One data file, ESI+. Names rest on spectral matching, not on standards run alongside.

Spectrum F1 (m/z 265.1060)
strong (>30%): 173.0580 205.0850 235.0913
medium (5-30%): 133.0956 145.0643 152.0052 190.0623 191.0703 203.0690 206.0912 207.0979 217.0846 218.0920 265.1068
Ion formula C14H17O5+; adduct and structure open. Eluted at 181 s.
Assigned peaks: 145.0643 = C10H9O+ | 173.0580 = C11H9O2+ | 191.0703 = C11H11O3+ | 203.0690 = C12H11O3+ | 205.0850 = C12H13O3+ | 217.0846 = C13H13O3+ | 265.1068 = C14H17O5+ precursor

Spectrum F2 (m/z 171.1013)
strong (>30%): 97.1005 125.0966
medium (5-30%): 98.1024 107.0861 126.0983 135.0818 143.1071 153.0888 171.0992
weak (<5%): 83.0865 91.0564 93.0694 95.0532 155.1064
Ion formula C9H15O3+; adduct and structure open. Eluted at 186 s.
Assigned peaks: 83.0865 = C6H11+ | 93.0694 = C7H9+ | 97.1005 = C7H13+ | 107.0861 = C8H11+ | 125.0966 = C8H13O+ | 143.1071 = C8H15O2+ | 171.0992 = C9H15O3+ precursor

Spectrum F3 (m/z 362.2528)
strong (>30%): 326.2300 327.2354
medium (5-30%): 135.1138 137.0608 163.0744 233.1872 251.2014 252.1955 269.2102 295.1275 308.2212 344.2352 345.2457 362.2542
C18H36NO6+; most likely C18H35NO6 as [M+H]+. No structure assigned. Eluted at 195 s.
Assigned peaks: 163.0744 = C10H11O2+ | 233.1872 = C16H25O+ | 251.2014 = C16H27O2+ | 252.1955 = C15H26NO2+ | 269.2102 = C16H29O3+ | 308.2212 = C18H30NO3+ | 326.2300 = C18H32NO4+ | 362.2542 = C18H36NO6+ precursor
Candidates for C18H35NO6 [M+H]+, with the chance of each: O=C(O)CNC(=O)CCCCCCCC(O)C(O)CCCCCCO (in silico) (17%) | other (83%)

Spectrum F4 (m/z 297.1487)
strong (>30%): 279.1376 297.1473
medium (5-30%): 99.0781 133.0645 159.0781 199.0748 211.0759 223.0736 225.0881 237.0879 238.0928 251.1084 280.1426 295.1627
C19H21O3+; most likely C19H20O3 as [M+H]+. No structure assigned. Eluted at 197 s.
Assigned peaks: 133.0645 = C9H9O+ | 199.0748 = C13H11O2+ | 211.0759 = C14H11O2+ | 223.0736 = C15H11O2+ | 279.1376 = C19H19O2+ | 297.1473 = C19H21O3+ precursor
Candidates for C19H20O3 [M+H]+, with the chance of each: Acerogenin L, O=C1CCCCc2ccc(cc2)Oc2cc(ccc2O)CC1 (8%) | Oc1ccc2cc1Oc1ccc(cc1)CCC(O)CCC=C2 (in silico) (5%) | Oc1ccc2cc1-c1cc(ccc1O)CCCCC(O)C=C2 (in silico) (3%) | other (84%)

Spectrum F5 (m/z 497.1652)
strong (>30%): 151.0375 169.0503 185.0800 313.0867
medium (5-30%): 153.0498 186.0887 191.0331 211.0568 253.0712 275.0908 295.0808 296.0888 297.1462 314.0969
C23H29O12+; most likely C23H28O12 as [M+H]+. No structure assigned. Likely class: Tannins. Eluted at 198 s.
Assigned peaks: 151.0375 = C8H7O3+ | 169.0503 = C8H9O4+ | 185.0800 = C9H13O4+ | 191.0331 = C10H7O4+ | 253.0712 = C12H13O6+ | 275.0908 = C15H15O5+ | 295.0808 = C14H15O7+ | 297.1462 = C19H21O3+
Candidates for C23H28O12 [M+H]+, with the chance of each: COc1cc(C(=O)OCC2OC(Oc3cc(OC)c(OC)c(OC)c3)C(O)C(O)C2O)ccc1O (44%) | other (56%)

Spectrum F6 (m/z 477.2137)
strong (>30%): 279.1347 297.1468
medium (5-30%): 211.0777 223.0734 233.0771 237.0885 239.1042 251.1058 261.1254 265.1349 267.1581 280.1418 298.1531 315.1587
C25H33O9+; most likely C25H32O9 as [M+H]+. No structure assigned. Eluted at 198 s.
Assigned peaks: 223.0734 = C15H11O2+ | 237.0885 = C16H13O2+ | 239.1042 = C16H15O2+ | 251.1058 = C17H15O2+ | 261.1254 = C19H17O+ | 267.1581 = C15H23O4+ | 279.1347 = C19H19O2+ | 297.1468 = C19H21O3+ | 315.1587 = C19H23O4+

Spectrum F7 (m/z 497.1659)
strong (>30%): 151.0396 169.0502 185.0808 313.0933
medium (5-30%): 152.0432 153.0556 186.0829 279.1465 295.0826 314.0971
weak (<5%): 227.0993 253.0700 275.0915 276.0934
C23H29O12+; most likely C23H28O12 as [M+H]+. No structure assigned. Likely class: Tannins. Eluted at 199 s.
Assigned peaks: 151.0396 = C8H7O3+ | 169.0502 = C8H9O4+ | 185.0808 = C9H13O4+ | 253.0700 = C12H13O6+ | 275.0915 = C15H15O5+ | 295.0826 = C14H15O7+ | 313.0933 = C14H17O8+
Candidates for C23H28O12 [M+H]+, with the chance of each: COc1cc(C(=O)OCC2OC(Oc3cc(OC)c(OC)c(OC)c3)C(O)C(O)C2O)ccc1O (44%) | other (56%)

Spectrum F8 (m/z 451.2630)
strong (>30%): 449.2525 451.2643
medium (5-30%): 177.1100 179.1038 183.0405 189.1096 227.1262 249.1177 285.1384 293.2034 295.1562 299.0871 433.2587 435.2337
Unknown. Eluted at 220 s.

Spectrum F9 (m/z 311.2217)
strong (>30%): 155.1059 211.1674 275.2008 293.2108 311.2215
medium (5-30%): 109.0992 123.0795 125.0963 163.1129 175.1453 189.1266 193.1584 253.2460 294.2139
Ion formula C18H31O4+; adduct and structure open. Eluted at 229 s.
Assigned peaks: 123.0795 = C8H11O+ | 125.0963 = C8H13O+ | 155.1059 = C9H15O2+ | 193.1584 = C13H21O+ | 211.1674 = C13H23O2+ | 275.2008 = C18H27O2+ | 293.2108 = C18H29O3+ | 311.2215 = C18H31O4+ precursor

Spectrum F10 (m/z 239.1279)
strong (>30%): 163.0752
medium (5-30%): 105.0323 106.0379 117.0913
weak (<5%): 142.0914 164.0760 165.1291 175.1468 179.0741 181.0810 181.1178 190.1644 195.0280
C13H19O4+; most likely C13H18O4 as [M+H]+. No structure assigned. Likely class: Benzene and substituted derivatives. Eluted at 245 s.
Assigned peaks: 105.0323 = C7H5O+ | 117.0913 = C6H13O2+ | 163.0752 = C10H11O2+
Candidates for C13H18O4 [M+H]+, with the chance of each: 1-(2-hydroxypropoxy)propan-2-yl benzoate, CC(O)COCC(C)OC(=O)c1ccccc1 (30%) | 3-(3-hydroxypropoxy)propyl benzoate, O=C(OCCCOCCCO)c1ccccc1 (12%) | 2-(2-hydroxypropoxy)propyl benzoate, CC(O)COC(C)COC(=O)c1ccccc1 (6%) | 1-(1-hydroxypropan-2-yloxy)propan-2-yl benzoate, CC(CO)OCC(C)OC(=O)c1ccccc1 (6%) | 2-(1-hydroxypropan-2-yloxy)propyl benzoate, CC(CO)OC(C)COC(=O)c1ccccc1 (3%) | other (43%)

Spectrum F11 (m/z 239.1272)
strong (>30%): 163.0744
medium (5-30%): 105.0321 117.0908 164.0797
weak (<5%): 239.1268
C13H19O4+; most likely C13H18O4 as [M+H]+. No structure assigned. Eluted at 247 s.
Assigned peaks: 105.0321 = C7H5O+ | 117.0908 = C6H13O2+ | 163.0744 = C10H11O2+ | 239.1268 = C13H19O4+ precursor
Candidates for C13H18O4 [M+H]+, with the chance of each: 1-(2-hydroxypropoxy)propan-2-yl benzoate, CC(O)COCC(C)OC(=O)c1ccccc1 (30%) | 3-(3-hydroxypropoxy)propyl benzoate, O=C(OCCCOCCCO)c1ccccc1 (12%) | 2-(2-hydroxypropoxy)propyl benzoate, CC(O)COC(C)COC(=O)c1ccccc1 (6%) | 1-(1-hydroxypropan-2-yloxy)propan-2-yl benzoate, CC(CO)OCC(C)OC(=O)c1ccccc1 (6%) | 2-(1-hydroxypropan-2-yloxy)propyl benzoate, CC(CO)OC(C)COC(=O)c1ccccc1 (3%) | other (43%)

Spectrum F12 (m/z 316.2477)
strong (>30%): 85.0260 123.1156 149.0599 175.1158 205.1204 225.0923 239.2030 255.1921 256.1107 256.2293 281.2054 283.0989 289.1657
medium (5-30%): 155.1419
Unassigned. Eluted at 265 s.

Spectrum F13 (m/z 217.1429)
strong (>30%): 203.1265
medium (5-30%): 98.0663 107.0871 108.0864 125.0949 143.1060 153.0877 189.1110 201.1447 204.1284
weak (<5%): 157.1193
C11H21O4+; most likely C11H20O4 as [M+H]+. No structure assigned. Eluted at 290 s.
Assigned peaks: 125.0949 = C8H13O+ | 143.1060 = C8H15O2+ | 189.1110 = C9H17O4+ | 203.1265 = C10H19O4+
Candidates for C11H20O4 [M+H]+, with the chance of each: Dimethyl azelate, COC(=O)CCCCCCCC(=O)OC (41%) | Undecanedioic acid, O=C(O)CCCCCCCCCC(=O)O (6%) | 10-Methoxy-10-oxodecanoic acid, COC(=O)CCCCCCCCC(=O)O (4%) | other (49%)

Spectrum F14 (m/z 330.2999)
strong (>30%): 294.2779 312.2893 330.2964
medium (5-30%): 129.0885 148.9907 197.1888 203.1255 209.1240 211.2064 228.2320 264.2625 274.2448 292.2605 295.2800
Ion formula C19H40NO3+; adduct and structure open. Eluted at 311 s.
Assigned peaks: 197.1888 = C13H25O+ | 211.2064 = C14H27O+ | 228.2320 = C14H30NO+ | 294.2779 = C19H36NO+ | 312.2893 = C19H38NO2+ | 330.2964 = C19H40NO3+ precursor

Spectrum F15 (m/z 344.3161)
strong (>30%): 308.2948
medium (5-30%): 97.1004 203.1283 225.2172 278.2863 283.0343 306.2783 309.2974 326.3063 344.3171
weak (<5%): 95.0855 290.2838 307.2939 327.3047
C20H42NO3+; most likely C20H41NO3 as [M+H]+. No structure assigned. Eluted at 328 s.
Assigned peaks: 95.0855 = C7H11+ | 97.1004 = C7H13+ | 308.2948 = C20H38NO+ | 326.3063 = C20H40NO2+ | 344.3171 = C20H42NO3+ precursor

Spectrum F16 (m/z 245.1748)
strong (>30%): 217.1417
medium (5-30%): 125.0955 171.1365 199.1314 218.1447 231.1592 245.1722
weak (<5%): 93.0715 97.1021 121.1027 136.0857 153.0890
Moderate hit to Diethyl azelate, CCOC(=O)CCCCCCCC(=O)OCC; C13H24O4 as [M+H]+. The formula is firmer than the structure. Eluted at 342 s.
Assigned peaks: 97.1021 = C7H13+ | 125.0955 = C8H13O+ | 171.1365 = C10H19O2+ | 199.1314 = C11H19O3+ | 217.1417 = C11H21O4+ | 245.1722 = C13H25O4+ precursor

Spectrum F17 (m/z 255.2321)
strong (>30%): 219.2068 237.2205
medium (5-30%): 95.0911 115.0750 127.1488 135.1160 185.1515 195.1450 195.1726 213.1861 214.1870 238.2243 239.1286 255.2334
C16H31O2+; most likely C16H30O2 as [M+H]+. No structure assigned. Eluted at 346 s.
Assigned peaks: 115.0750 = C6H11O2+ | 127.1488 = C9H19+ | 135.1160 = C10H15+ | 185.1515 = C11H21O2+ | 195.1726 = C13H23O+ | 237.2205 = C16H29O+ | 255.2334 = C16H31O2+ precursor

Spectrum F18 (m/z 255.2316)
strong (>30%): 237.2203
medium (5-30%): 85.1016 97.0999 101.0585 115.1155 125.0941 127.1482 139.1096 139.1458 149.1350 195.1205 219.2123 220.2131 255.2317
Ion formula C16H31O2+; adduct and structure open. Eluted at 359 s.
Assigned peaks: 85.1016 = C6H13+ | 97.0999 = C7H13+ | 101.0585 = C5H9O2+ | 127.1482 = C9H19+ | 237.2203 = C16H29O+ | 255.2317 = C16H31O2+ precursor
Candidates for C16H30O2 [M+H]+, with the chance of each: 5-Dodecyldihydro-2(3H)-furanone, CCCCCCCCCCCCC1CCC(=O)O1 (14%) | other (86%)

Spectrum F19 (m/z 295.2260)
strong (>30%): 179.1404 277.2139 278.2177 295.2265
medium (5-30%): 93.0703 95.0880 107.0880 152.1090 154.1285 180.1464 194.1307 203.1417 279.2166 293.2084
C18H31O3+; most likely C18H30O3 as [M+H]+. No structure assigned. Eluted at 365 s.
Assigned peaks: 93.0703 = C7H9+ | 277.2139 = C18H29O2+ | 295.2265 = C18H31O3+ precursor

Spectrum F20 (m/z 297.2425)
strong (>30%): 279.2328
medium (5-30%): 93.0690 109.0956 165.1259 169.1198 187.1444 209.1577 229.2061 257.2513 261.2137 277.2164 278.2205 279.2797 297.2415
Ion formula C18H33O3+; adduct and structure open. Eluted at 381 s.
Assigned peaks: 93.0690 = C7H9+ | 165.1259 = C11H17O+ | 279.2328 = C18H31O2+ | 297.2415 = C18H33O3+ precursor

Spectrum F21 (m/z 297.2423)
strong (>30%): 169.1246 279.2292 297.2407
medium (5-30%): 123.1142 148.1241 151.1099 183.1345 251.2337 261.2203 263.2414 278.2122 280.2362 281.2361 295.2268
Ion formula C18H33O3+; adduct and structure open. Eluted at 382 s.
Assigned peaks: 151.1099 = C10H15O+ | 261.2203 = C18H29O+ | 279.2292 = C18H31O2+ | 297.2407 = C18H33O3+ precursor

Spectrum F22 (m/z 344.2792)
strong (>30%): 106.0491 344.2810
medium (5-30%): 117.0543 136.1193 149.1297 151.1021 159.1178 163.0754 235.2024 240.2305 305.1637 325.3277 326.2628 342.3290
Ion formula C19H38NO4+; adduct and structure open. Eluted at 390 s.
Assigned peaks: 106.0491 = C3H8NO3+ | 117.0543 = C5H9O3+ | 163.0754 = C10H11O2+ | 240.2305 = C15H30NO+ | 344.2810 = C19H38NO4+ precursor

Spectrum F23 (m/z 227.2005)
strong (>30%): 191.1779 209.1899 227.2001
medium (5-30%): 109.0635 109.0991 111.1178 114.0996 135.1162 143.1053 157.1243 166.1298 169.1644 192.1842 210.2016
C14H27O2+; most likely C14H26O2 as [M+H]+. No structure assigned. Eluted at 390 s.
Assigned peaks: 109.0635 = C7H9O+ | 143.1053 = C8H15O2+ | 191.1779 = C14H23+ | 209.1899 = C14H25O+ | 227.2001 = C14H27O2+ precursor
Candidates for C14H26O2 [M+H]+, with the chance of each: 5-(5-methylnonyl)oxolan-2-one, CCCCC(C)CCCCC1CCC(=O)O1 (14%) | 5-[(3R,6S)-3,6-dimethyloctyl]oxolan-2-one, CCC(C)CCC(C)CCC1CCC(=O)O1 (8%) | 13-ethyl-oxacyclotridecan-2-one, CCC1CCCCCCCCCCC(=O)O1 (6%) | 9-hexyloxonan-2-one, CCCCCCC1CCCCCCC(=O)O1 (5%) | 8-heptyloxocan-2-one, CCCCCCCC1CCCCCC(=O)O1 (5%) | other (62%)

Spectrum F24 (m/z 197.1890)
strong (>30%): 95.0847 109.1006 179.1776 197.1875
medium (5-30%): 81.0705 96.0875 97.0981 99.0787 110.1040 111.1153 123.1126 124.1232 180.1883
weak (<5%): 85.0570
Ion formula C13H25O+; adduct and structure open. Eluted at 393 s.
Assigned peaks: 81.0705 = C6H9+ | 95.0847 = C7H11+ | 99.0787 = C6H11O+ | 109.1006 = C8H13+ | 111.1153 = C8H15+ | 179.1776 = C13H23+ | 197.1875 = C13H25O+ precursor

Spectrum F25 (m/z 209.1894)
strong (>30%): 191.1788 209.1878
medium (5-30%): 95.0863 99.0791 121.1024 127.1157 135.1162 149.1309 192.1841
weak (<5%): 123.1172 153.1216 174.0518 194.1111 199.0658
Ion formula C14H25O+; adduct and structure open. Eluted at 394 s.
Assigned peaks: 95.0863 = C7H11+ | 99.0791 = C6H11O+ | 123.1172 = C9H15+ | 135.1162 = C10H15+ | 149.1309 = C11H17+ | 191.1788 = C14H23+ | 209.1878 = C14H25O+ precursor

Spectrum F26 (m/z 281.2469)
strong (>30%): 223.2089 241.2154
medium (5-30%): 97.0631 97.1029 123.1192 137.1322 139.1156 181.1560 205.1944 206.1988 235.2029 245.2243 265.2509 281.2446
Ion formula C18H33O2+; adduct and structure open. Eluted at 412 s.
Assigned peaks: 137.1322 = C10H17+ | 205.1944 = C15H25+ | 235.2029 = C16H27O+ | 241.2154 = C15H29O2+ | 245.2243 = C18H29+ | 281.2446 = C18H33O2+ precursor

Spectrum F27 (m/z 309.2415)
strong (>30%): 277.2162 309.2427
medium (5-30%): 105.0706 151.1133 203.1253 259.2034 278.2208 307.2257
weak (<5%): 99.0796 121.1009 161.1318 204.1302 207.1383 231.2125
Ion formula C19H33O3+; adduct and structure open. Eluted at 421 s.
Assigned peaks: 105.0706 = C8H9+ | 121.1009 = C9H13+ | 259.2034 = C18H27O+ | 277.2162 = C18H29O2+ | 309.2427 = C19H33O3+ precursor

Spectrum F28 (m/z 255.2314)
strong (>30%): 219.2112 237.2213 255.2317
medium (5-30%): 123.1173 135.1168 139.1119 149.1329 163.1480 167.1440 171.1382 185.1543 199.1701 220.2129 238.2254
Ion formula C16H31O2+; adduct and structure open. Eluted at 431 s.
Assigned peaks: 123.1173 = C9H15+ | 135.1168 = C10H15+ | 139.1119 = C9H15O+ | 171.1382 = C10H19O2+ | 185.1543 = C11H21O2+ | 199.1701 = C12H23O2+ | 219.2112 = C16H27+ | 237.2213 = C16H29O+ | 255.2317 = C16H31O2+ precursor

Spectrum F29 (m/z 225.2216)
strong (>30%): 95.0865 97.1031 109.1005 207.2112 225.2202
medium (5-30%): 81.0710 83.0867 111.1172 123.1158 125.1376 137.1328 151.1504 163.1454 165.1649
Ion formula C15H29O+; adduct and structure open. Eluted at 435 s.
Assigned peaks: 95.0865 = C7H11+ | 109.1005 = C8H13+ | 111.1172 = C8H15+ | 123.1158 = C9H15+ | 137.1328 = C10H17+ | 207.2112 = C15H27+ | 225.2202 = C15H29O+ precursor

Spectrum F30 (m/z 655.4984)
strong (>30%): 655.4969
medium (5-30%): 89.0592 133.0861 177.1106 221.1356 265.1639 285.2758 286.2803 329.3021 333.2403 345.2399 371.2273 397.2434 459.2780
C34H71O11+; most likely C34H70O11 as [M+H]+. No structure assigned. Eluted at 436 s.
Assigned peaks: 89.0592 = C4H9O2+ | 133.0861 = C6H13O3+ | 177.1106 = C8H17O4+ | 265.1639 = C12H25O6+ | 285.2758 = C18H37O2+ | 329.3021 = C20H41O3+ | 333.2403 = C21H33O3+ | 345.2399 = C22H33O3+ | 371.2273 = C16H35O9+ | 397.2434 = C18H37O9+ | 459.2780 = C20H43O11+ | 655.4969 = C34H71O11+ precursor
Candidates for C34H70O11 [M+H]+, with the chance of each: CCCCCCCCCCCCCCOCCOCCOCCOCCOCCOCCOCCOCCOCCOCCO (47%) | other (53%)

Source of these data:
Species: Homo sapiens
Mass spectrometer: maXis
Study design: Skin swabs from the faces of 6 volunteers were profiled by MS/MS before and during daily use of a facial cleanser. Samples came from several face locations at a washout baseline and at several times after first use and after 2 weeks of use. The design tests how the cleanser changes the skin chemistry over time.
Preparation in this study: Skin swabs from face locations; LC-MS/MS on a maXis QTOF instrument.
Run details: treatment: Colgate facial cleanser; time: day 1, 24 hours after first use; material: facial skin swab
Data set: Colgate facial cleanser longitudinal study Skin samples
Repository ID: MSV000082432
